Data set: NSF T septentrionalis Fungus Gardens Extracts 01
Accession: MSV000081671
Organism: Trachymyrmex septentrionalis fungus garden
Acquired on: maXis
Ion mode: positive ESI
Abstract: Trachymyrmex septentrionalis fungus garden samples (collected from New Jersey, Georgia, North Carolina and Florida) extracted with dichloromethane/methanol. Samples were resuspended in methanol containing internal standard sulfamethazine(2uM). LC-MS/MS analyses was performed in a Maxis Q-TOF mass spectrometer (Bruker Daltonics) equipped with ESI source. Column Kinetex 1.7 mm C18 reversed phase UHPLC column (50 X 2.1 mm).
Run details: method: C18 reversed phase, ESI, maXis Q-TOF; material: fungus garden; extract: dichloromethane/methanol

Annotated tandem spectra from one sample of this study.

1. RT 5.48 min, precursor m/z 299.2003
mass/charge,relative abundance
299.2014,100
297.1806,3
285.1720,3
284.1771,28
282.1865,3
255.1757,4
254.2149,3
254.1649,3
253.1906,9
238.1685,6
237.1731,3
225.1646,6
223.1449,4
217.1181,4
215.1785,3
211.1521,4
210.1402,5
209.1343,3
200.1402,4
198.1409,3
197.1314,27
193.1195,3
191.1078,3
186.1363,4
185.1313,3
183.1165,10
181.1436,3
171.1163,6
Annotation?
Ion formula C20H27O2+; adduct and structure open.
Peak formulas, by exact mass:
  m/z 299.2014 C20H27O2+ precursor
  m/z 284.1771 C19H24O2+•
  m/z 225.1646 C17H21+
  m/z 215.1785 C16H23+
  m/z 210.1402 C16H18+•
  m/z 198.1409 C15H18+•
  m/z 197.1314 C15H17+
  m/z 183.1165 C14H15+
  m/z 171.1163 C13H15+

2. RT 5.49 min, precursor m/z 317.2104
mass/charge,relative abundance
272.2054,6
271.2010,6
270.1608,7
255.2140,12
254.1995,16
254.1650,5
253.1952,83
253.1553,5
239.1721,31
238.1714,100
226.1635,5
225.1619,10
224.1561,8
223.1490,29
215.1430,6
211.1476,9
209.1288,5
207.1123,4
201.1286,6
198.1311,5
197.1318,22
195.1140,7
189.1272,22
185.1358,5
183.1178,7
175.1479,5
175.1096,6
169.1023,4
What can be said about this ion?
Likely formula C20H28O3 ([M+H]+, ion C20H29O3+).
Peak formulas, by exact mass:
  m/z 253.1952 C19H25+
  m/z 238.1714 C18H22+•
  m/z 223.1490 C17H19+
  m/z 215.1430 C15H19O+
  m/z 211.1476 C16H19+
  m/z 197.1318 C15H17+
  m/z 189.1272 C13H17O+
  m/z 175.1479 C13H19+
Ranked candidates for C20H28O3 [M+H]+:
  23% CC(C)(O)c1ccc2c(c1)CCC1C(C)(C(=O)O)CCCC21C
  4% Majusanic acid E, CC(CO)c1ccc2c(c1)CCC1C(C)(C(=O)O)CCCC21C
  4% CC(C)c1ccc2c(c1)C(O)CC1C(C)(C(=O)O)CCCC21C
  69% something else

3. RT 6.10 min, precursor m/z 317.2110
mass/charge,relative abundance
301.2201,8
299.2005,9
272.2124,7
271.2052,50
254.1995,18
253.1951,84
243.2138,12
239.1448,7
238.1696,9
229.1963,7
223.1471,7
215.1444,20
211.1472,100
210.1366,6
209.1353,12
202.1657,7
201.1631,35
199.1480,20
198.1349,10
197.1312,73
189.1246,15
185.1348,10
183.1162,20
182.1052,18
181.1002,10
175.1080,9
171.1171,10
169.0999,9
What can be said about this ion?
Ion formula C20H29O3+; adduct and structure open.
Peak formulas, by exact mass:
  m/z 299.2005 C20H27O2+
  m/z 271.2052 C19H27O+
  m/z 253.1951 C19H25+
  m/z 223.1471 C17H19+
  m/z 211.1472 C16H19+
  m/z 201.1631 C15H21+
  m/z 199.1480 C15H19+
  m/z 183.1162 C14H15+
  m/z 171.1171 C13H15+

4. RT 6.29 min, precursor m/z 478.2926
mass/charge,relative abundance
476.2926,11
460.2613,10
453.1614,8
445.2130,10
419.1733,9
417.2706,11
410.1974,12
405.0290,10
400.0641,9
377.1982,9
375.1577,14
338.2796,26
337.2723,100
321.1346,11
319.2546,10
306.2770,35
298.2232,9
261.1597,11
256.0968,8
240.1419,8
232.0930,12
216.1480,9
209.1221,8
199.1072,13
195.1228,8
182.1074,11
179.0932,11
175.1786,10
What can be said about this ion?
Level 3: LPE 18:2 | C23H44NO7P | [M+H]+.
Peak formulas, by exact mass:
  m/z 337.2723 C21H37O3+
  m/z 179.0932 C10H13NO2+•

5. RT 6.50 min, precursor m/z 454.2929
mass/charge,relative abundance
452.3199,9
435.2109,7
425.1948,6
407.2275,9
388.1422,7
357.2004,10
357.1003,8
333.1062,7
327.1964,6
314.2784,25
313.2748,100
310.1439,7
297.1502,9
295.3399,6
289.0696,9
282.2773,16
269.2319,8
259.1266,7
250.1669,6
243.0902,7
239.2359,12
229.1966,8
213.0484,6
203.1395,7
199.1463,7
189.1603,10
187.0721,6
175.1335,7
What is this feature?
lysophosphatidylethanolamine; LPE 16:0; C21H44NO7P; [M+H]+.
Peak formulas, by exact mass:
  m/z 313.2748 C19H37O3+
  m/z 239.2359 C16H31O+
  m/z 187.0721 C5H16O5P+
  m/z 175.1335 C9H19O3+

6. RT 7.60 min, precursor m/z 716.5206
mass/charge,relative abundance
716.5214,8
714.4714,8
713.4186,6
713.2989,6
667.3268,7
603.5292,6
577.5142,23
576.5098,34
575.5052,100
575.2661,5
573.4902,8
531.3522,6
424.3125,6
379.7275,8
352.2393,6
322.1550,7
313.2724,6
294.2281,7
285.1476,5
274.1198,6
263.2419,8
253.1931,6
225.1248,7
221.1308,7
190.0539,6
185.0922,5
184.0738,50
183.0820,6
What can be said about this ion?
Ion formula C39H75NO8P+; adduct and structure open. Likely class: Glycerophospholipids.
Peak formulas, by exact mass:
  m/z 716.5214 C39H75NO8P+ precursor
  m/z 575.5052 C37H67O4+
  m/z 322.1550 C17H25NO3P+
  m/z 313.2724 C19H37O3+
  m/z 294.2281 C14H32NO5+
  m/z 285.1476 C18H21O3+
  m/z 274.1198 C12H21NO4P+
  m/z 253.1931 C12H30O3P+
  m/z 225.1248 C9H22O4P+
  m/z 221.1308 C10H22O3P+
  m/z 184.0738 C5H15NO4P+

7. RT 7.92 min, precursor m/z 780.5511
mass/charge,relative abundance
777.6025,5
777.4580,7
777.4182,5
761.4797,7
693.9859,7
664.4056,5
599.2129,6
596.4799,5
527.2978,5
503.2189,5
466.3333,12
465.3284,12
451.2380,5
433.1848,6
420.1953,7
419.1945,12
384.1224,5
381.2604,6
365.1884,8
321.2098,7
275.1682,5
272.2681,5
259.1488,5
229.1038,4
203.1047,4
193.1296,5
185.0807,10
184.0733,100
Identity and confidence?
Level 3: PC 36:5 | C44H78NO8P | [M+H]+.
Peak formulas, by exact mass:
  m/z 259.1488 C20H19+
  m/z 185.0807 C9H13O4+
  m/z 184.0733 C5H15NO4P+

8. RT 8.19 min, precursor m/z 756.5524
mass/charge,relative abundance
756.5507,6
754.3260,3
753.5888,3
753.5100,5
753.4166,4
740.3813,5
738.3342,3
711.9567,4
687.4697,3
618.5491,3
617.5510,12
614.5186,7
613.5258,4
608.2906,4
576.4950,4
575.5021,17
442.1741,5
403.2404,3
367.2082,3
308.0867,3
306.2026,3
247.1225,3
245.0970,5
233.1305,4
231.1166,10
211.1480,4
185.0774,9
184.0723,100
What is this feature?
[M+H]+ of PC 34:3, C42H78NO8P (rule-based lipid annotation).
Peak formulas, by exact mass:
  m/z 756.5507 C42H79NO8P+ precursor
  m/z 617.5510 C40H73O4+
  m/z 575.5021 C37H67O4+
  m/z 245.0970 C18H13O+
  m/z 231.1166 C18H15+
  m/z 211.1480 C16H19+
  m/z 184.0723 C5H15NO4P+

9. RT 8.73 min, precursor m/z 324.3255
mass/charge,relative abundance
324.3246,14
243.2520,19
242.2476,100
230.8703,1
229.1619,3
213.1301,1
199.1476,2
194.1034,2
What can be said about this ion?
Ion formula C21H42NO+; adduct and structure open.
Peak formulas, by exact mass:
  m/z 324.3246 C21H42NO+ precursor
  m/z 242.2476 C15H32NO+

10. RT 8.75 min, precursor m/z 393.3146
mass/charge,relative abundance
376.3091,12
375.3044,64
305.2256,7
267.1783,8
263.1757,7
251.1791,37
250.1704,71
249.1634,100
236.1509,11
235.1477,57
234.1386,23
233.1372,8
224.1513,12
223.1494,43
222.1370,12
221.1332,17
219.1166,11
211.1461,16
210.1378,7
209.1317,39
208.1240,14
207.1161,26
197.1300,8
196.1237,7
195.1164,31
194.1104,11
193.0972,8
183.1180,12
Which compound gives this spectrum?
Ion formula probably C28H41O+.
Peak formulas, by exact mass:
  m/z 375.3044 C28H39+
  m/z 305.2256 C23H29+
  m/z 251.1791 C19H23+
  m/z 250.1704 C19H22+•
  m/z 249.1634 C19H21+
  m/z 235.1477 C18H19+
  m/z 221.1332 C17H17+
  m/z 209.1317 C16H17+
  m/z 208.1240 C16H16+•
  m/z 207.1161 C16H15+
  m/z 195.1164 C15H15+

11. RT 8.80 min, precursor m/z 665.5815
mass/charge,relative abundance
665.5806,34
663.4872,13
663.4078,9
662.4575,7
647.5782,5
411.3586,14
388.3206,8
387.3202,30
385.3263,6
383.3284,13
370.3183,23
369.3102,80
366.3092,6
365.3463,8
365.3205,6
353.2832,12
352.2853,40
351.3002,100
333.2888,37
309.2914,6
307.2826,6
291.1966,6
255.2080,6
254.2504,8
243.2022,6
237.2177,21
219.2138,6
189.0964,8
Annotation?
Likely formula C40H76N2O5 ([M+H]+, ion C40H77N2O5+). Likely class: Carboxylic acids and derivatives.
Peak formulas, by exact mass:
  m/z 665.5806 C40H77N2O5+ precursor
  m/z 411.3586 C24H47N2O3+
  m/z 387.3202 C21H43N2O4+
  m/z 369.3102 C21H41N2O3+
  m/z 365.3205 C27H41+
  m/z 353.2832 C25H37O+
  m/z 352.2853 C21H38NO3+
  m/z 351.3002 C21H39N2O2+
  m/z 333.2888 C21H37N2O+
  m/z 291.1966 C18H27O3+
Ranked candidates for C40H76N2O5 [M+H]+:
  21% CCCCCCCCCCCCCC(CC(=O)NC(CCCN)C(=O)O)OC(=O)CCCCCCCCCC1CC1CCCCCC
  18% CCCCCCCCCC=CCCCCCCCC(=O)OC(CCCCCCCC)CCCCCCC(=O)NC(CCCN)C(=O)O
  61% something else

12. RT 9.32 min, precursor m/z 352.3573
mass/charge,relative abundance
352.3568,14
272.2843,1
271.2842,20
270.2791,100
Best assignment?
Likely formula C23H45NO ([M+H]+, ion C23H46NO+).
Peak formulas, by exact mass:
  m/z 352.3568 C23H46NO+ precursor
  m/z 270.2791 C17H36NO+
Ranked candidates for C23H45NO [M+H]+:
  25% N-cyclohexylheptadecanamide, CCCCCCCCCCCCCCCCC(=O)NC1CCCCC1
  4% CCCCCCCCCCCCCCCC(=O)N(C)C1CCCCC1 (in silico)
  71% something else

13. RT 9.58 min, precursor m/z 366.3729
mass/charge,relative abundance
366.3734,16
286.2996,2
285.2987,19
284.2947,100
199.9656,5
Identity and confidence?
Ion formula C24H48NO+; adduct and structure open. May be an in-source fragment.
Peak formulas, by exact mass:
  m/z 366.3734 C24H48NO+ precursor
  m/z 284.2947 C18H38NO+

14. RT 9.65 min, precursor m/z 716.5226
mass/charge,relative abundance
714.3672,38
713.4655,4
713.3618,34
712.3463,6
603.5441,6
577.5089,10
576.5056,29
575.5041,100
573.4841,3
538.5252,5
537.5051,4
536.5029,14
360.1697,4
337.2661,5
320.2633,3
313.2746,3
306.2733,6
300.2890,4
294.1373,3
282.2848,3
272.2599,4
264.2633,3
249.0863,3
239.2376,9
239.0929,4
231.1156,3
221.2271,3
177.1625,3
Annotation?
[M+H]+ of PE 34:2, C39H74NO8P (rule-based lipid annotation).
Peak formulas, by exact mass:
  m/z 575.5041 C37H67O4+
  m/z 536.5029 C34H66NO3+
  m/z 239.2376 C16H31O+

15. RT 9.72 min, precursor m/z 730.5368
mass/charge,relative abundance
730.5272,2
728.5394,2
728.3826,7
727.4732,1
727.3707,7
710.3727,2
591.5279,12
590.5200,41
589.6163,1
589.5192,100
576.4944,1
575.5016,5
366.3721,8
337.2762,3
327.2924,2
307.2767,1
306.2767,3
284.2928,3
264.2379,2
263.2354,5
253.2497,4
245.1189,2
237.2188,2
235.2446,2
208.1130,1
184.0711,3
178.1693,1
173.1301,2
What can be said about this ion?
Fragments are those of a phosphatidylethanolamine. Mass fits PE 35:2, C40H76NO8P, as [M+H]+.
Peak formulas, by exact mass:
  m/z 589.5192 C38H69O4+
  m/z 575.5016 C37H67O4+
  m/z 366.3721 C24H48NO+
  m/z 263.2354 C18H31O+

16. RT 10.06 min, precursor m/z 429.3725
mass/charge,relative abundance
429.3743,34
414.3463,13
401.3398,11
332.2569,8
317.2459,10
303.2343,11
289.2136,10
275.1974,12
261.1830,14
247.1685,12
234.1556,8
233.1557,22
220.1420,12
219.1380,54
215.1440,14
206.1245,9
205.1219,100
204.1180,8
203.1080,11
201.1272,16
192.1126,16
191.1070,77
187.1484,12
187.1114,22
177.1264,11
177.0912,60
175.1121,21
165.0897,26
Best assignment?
Ion formula C29H49O2+; adduct and structure open.
Peak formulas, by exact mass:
  m/z 429.3743 C29H49O2+ precursor
  m/z 401.3398 C27H45O2+
  m/z 317.2459 C21H33O2+
  m/z 247.1685 C16H23O2+
  m/z 219.1380 C14H19O2+
  m/z 205.1219 C13H17O2+
  m/z 201.1272 C14H17O+
  m/z 191.1070 C12H15O2+
  m/z 187.1484 C14H19+
  m/z 187.1114 C13H15O+
  m/z 177.1264 C12H17O+
  m/z 177.0912 C11H13O2+
  m/z 175.1121 C12H15O+
Ranked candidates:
  14% Cc1c(C)c2c(c(C)c1O)C=CC(C)(CCCC(C)CCCC(C)CCCC(C)C)O2 as [M+H]+
  4% Tocopherylquinone, CC1=C(C)C(=O)C(CCC(C)(O)CCCC(C)CCCC(C)CCCC(C)C)=C(C)C1=O as [M+H-H2O]+
  82% something else

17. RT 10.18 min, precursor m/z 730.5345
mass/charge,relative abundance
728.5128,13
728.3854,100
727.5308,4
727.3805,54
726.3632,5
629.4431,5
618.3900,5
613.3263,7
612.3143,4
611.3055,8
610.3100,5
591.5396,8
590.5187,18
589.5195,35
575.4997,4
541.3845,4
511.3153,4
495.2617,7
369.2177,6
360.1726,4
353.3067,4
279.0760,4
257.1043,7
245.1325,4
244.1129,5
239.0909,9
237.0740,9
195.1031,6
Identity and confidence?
PE 35:2, C40H76NO8P, [M+H]+; phosphatidylethanolamine by its class-specific fragments.
Peak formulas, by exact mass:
  m/z 589.5195 C38H69O4+
  m/z 541.3845 C27H58O8P+
  m/z 369.2177 C20H34O4P+
  m/z 244.1129 C18H14N+
  m/z 239.0909 C12H15O5+

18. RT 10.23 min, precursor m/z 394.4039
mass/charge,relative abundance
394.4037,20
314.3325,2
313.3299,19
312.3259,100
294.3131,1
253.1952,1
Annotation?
Likely formula C26H51NO ([M+H]+, ion C26H52NO+). Likely class: Fatty Acyls.
Peak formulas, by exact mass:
  m/z 394.4037 C26H52NO+ precursor
  m/z 312.3259 C20H42NO+
Ranked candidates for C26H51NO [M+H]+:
  17% CCCCCCCCCCCCCCCCCCCC(=O)NC1CCCCC1 (in silico)
  83% something else

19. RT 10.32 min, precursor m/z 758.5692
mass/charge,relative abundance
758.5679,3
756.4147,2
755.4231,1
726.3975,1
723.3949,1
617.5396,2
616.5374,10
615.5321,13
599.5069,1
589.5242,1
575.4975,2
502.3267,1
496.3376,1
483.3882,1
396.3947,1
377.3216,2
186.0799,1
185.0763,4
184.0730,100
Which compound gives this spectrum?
Lipid: PC 34:2 (C42H80NO8P, [M+H]+).
Peak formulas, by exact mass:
  m/z 758.5679 C42H81NO8P+ precursor
  m/z 615.5321 C40H71O4+
  m/z 184.0730 C5H15NO4P+

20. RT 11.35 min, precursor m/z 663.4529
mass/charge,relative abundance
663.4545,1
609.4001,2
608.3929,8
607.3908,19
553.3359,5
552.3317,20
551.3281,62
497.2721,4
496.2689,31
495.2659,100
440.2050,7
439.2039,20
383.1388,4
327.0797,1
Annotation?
Neutral formula C42H63O4P ([M+H]+); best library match Tris(2,4-di-tert-butylphenyl)phosphate, SMILES CC(C)(C)c1ccc(OP(=O)(Oc2ccc(C(C)(C)C)cc2C(C)(C)C)Oc2ccc(C(C)(C)C)cc2C(C)(C)C)c(C(C)(C)C)c1. Class: Organic acids and derivatives / Organic phosphoric acids and derivatives.
Peak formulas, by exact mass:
  m/z 663.4545 C42H64O4P+ precursor
  m/z 607.3908 C38H56O4P+
  m/z 551.3281 C34H48O4P+
  m/z 495.2659 C30H40O4P+
  m/z 439.2039 C26H32O4P+
  m/z 383.1388 C22H24O4P+

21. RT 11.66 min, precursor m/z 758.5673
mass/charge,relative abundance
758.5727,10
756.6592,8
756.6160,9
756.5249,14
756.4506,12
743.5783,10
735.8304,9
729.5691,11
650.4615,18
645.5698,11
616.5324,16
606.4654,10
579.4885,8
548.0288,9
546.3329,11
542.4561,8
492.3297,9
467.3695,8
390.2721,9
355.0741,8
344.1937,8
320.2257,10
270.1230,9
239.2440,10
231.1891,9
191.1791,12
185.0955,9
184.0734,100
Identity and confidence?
Lipid: PC 34:2 (C42H80NO8P, [M+H]+).
Peak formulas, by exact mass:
  m/z 758.5727 C42H81NO8P+ precursor
  m/z 645.5698 C41H75NO4+•
  m/z 579.4885 C36H68O3P+
  m/z 546.3329 C28H51O8P+•
  m/z 191.1791 C14H23+
  m/z 185.0955 C13H13O+
  m/z 184.0734 C5H15NO4P+

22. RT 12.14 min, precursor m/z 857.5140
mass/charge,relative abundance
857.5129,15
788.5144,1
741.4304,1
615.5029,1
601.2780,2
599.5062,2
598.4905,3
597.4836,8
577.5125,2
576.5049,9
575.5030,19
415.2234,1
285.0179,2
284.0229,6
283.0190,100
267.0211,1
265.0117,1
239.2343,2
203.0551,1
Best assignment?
Likely formula C43H79O13P ([M+Na]+, ion C43H79NaO13P+). Likely class: Glycerophospholipids.
Peak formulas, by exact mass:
  m/z 857.5129 C43H79NaO13P+ precursor
  m/z 283.0190 C6H13NaO9P+
